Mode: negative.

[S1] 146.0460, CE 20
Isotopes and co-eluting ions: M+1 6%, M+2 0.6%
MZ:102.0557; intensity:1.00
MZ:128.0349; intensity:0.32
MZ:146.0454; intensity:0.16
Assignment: Best structure, with high confidence: glutamic acid, NC(CCC(=O)O)C(=O)O (C5H9NO4, [M-H]-). Likely class: Carboxylic acids and derivatives. Eluted at 72 s.
Ranked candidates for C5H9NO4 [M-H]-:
- glutamic acid, NC(CCC(=O)O)C(=O)O (0.96)
- none of these (0.04)

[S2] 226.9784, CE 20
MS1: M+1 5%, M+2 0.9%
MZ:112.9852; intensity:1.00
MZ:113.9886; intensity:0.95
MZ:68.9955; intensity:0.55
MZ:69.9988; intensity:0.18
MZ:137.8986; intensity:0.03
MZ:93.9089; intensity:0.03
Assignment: The ion is C4HF6O4-. Likely class: Carboxylic acids and derivatives. Another ion of the same compound would help confirm this. Eluted at 112 s.

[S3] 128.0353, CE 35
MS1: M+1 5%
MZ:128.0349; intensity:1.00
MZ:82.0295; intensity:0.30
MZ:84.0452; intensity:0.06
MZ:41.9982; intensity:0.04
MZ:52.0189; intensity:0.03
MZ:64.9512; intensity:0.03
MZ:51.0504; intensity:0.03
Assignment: The ion is C5H6NO3-. Likely class: Carboxylic acids and derivatives. Eluted at 116 s.

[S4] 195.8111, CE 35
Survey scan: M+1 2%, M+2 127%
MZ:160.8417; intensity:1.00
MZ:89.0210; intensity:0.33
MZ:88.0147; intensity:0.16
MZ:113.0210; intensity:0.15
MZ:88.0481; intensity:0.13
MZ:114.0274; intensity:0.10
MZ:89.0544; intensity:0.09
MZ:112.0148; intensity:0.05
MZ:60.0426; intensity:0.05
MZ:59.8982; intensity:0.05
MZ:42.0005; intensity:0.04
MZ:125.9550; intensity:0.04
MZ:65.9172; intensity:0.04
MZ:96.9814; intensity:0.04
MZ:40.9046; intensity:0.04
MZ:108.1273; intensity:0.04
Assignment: Not annotated. Eluted at 202 s.

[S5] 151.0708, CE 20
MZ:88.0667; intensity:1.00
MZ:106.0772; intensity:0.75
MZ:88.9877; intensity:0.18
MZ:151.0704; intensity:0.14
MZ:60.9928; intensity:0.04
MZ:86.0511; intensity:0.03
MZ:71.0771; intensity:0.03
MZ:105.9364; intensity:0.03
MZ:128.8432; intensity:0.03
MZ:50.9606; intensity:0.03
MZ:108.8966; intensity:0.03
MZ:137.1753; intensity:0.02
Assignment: No confident match or formula. Eluted at 323 s.

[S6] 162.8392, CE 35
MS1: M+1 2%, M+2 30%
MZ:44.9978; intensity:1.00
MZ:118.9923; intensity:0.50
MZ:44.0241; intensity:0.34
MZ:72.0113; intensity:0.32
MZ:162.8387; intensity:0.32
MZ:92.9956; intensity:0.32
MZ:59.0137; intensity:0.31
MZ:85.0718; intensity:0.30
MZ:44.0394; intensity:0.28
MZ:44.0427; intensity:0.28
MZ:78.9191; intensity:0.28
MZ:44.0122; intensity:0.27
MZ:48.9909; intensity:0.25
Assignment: Not annotated. Eluted at 369 s.

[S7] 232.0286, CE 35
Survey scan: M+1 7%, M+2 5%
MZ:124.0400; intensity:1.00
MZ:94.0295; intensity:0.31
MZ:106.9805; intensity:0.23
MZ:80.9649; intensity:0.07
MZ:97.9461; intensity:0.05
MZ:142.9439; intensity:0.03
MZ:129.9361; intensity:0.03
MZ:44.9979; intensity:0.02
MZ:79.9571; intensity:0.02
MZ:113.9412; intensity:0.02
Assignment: The ion is C8H10NO5S-. Eluted at 531 s.

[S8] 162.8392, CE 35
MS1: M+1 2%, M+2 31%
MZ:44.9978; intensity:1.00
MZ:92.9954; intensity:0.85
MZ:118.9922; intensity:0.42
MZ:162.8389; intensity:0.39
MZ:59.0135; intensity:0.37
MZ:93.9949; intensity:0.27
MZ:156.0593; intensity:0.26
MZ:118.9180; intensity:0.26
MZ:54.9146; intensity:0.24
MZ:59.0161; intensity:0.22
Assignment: Not annotated. Eluted at 563 s.

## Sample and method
Species: Homo sapiens
MS platform: Thermo Orbitrap Fusion Lumos Tribrid
Preparation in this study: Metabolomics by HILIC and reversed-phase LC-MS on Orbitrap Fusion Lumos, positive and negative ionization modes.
Method: reversed-phase negative mode
Health: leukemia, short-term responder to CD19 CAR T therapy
Material: CAR-T cells
Treatment: rapamycin (mTOR inhibitor)
Study: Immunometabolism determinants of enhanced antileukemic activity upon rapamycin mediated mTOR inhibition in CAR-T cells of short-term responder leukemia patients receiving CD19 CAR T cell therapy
